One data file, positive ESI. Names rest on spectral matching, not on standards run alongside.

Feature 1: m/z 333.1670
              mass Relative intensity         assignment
           67.0545                  3            C5H7+
           69.0702                  2            C5H9+
           71.0858                  2           C5H11+
           81.0698                  3            C6H9+
           88.0756                  2
           91.0543                  3            C7H7+
           95.0853                  2           C7H11+
          109.1012                  3           C8H13+
          110.9304                  2
          113.0601                  2          C6H9O2+
          123.1172                  2           C9H15+
          131.0857                  2          C10H11+
          145.1010                  2          C11H13+
          149.0589                  4          C9H9O2+
          199.8538                  2
          223.2041                  2
          315.1943                  2
          333.1662                100 C17H26NaO5+ precursor
Composition C17H26NaO5+; not identified further. This ion alone may not settle the call. tR 3.7 min.

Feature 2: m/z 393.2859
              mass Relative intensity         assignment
           57.0707                  5            C4H9+
           71.0861                  1
          149.0236                 14          C8H5O3+
          150.0275                  6
          209.1280                  1
          270.1392                  9
          293.1871                  4      C16H25N2O3+
          302.1865                  2
          316.1451                  1
          376.2599                100      C21H34N3O3+
          377.2632                 13
Tentative composition C21H37N4O3+. tR 3.7 min.
Possible structures for C21H33N3O3 [M+NH4]+ (probability): CC(C)(C)C(=O)Nc1cc(NC(=O)C(C)(C)C)cc(NC(=O)C(C)(C)C)c1 0.25; not listed 0.75

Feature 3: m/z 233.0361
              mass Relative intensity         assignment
          121.0284                 46          C7H5O2+
          122.0316                  1
          138.9946                100         C7H4ClO+
          139.9981                  2
          233.0366                 72 C13H10ClO2+ precursor
Ion C13H10ClO2+, likely [M+H]+ of C13H9ClO2; structure open. tR 3.6 min.
Possible structures for C13H9ClO2 [M+H]+ (probability): 4-Chloro-4'-hydroxybenzophenone, O=C(c1ccc(O)cc1)c1ccc(Cl)cc1 0.12; not listed 0.88

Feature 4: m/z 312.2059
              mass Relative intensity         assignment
           55.0547                  4
           57.0704                  2
           73.0289                  2
           81.0700                  3
           83.0857                  9           C6H11+
           85.1012                  5           C6H13+
           93.0699                  2
           95.0855                  4           C7H11+
          113.0960                  5          C7H13O+
          121.1012                  5           C9H13+
          126.0913                 12         C7H12NO+
          139.1118                  2
          147.1171                  2
          187.1230                100        C12H15N2+
          188.1264                  5
          277.2162                  4
          295.2259                  7
          312.2054                 12 C19H26N3O+ precursor
Composition C19H26N3O+; not identified further. tR 3.6 min.

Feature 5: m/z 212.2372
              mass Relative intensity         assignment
           55.0547                  8            C4H7+
           57.0704                  8            C4H9+
           69.0702                 17            C5H9+
           71.0858                  4           C5H11+
           81.0700                  1            C6H9+
           83.0857                 15           C6H11+
           85.1013                  2           C6H13+
           88.9528                  2
           95.0854                  2           C7H11+
           97.0648                  1
           97.1013                 11           C7H13+
          107.0854                  2
          111.1171                  2           C8H15+
          121.1011                  2
          135.1167                  2
          147.9895                  1
          177.1640                  2
          212.2374                100 C14H30N+ precursor
Composition C14H30N+; not identified further. May be an in-source fragment. tR 3.6 min.

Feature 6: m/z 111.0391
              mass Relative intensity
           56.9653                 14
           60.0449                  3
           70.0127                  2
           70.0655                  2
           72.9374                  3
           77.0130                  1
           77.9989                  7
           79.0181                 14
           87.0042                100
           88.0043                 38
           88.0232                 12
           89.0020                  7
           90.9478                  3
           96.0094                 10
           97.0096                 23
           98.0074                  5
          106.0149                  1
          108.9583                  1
No confident match or formula. tR 3.7 min.

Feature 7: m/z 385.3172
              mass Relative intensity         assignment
           57.0704                  3            C4H9+
           60.0561                  4
           70.0655                 18           C4H8N+
           72.0811                  2          C4H10N+
          112.0869                 11         C5H10N3+
          113.0709                  3         C5H9N2O+
          114.1027                  3         C5H12N3+
          115.0866                 10        C5H11N2O+
          116.0706                 17        C5H10NO2+
          130.0975                  3        C5H12N3O+
          158.0925                 34       C6H12N3O2+
          175.1191                 20       C6H15N4O2+
          214.1799                  3
          228.2318                  2        C14H30NO+
          325.2850                  3      C19H37N2O2+
          326.2682                 10       C19H36NO3+
          368.2910                  9      C20H38N3O3+
          385.3176                100 C20H41N4O3+ precursor
C20H40N4O3, seen as [M+H]+. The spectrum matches C14:0 N-Acyl Arginine, CCCCCCCCCCCCCC(=O)NC(CCCN=C(N)N)C(=O)O (MSI level 2). Chain isomers are possible. tR 3.7 min.

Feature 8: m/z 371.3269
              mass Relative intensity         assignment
           57.0703                  3
           69.0702                  3
           71.0859                  3
           73.0286                  3
           81.0701                  3            C6H9+
           84.0809                100          C5H10N+
           89.0598                 19
           95.0857                  4           C7H11+
          129.1023                 78        C6H13N2O+
          130.0863                 48        C6H12NO2+
          133.0860                 12
          147.1129                 29       C6H15N2O2+
          177.1124                  3
          268.2633                 50        C17H34NO+
          269.2653                  3
          353.3177                  4      C21H41N2O2+
          354.2960                  3
          371.3271                 60 C21H43N2O3+ precursor
Level 2: C21H42N2O3 | [M+H]+ | CCCCCCCCCCCCCCC(=O)NC(CCCCN)C(=O)O Chain, branch and double-bond positions are not determined. tR 3.8 min.

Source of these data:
Source given for the study: environmental samples
Acquired on: Q Exactive
Preparation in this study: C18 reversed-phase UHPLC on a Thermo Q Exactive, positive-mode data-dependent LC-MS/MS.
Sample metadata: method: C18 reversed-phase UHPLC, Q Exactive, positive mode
Project: EMP 500 Metabolomics
MassIVE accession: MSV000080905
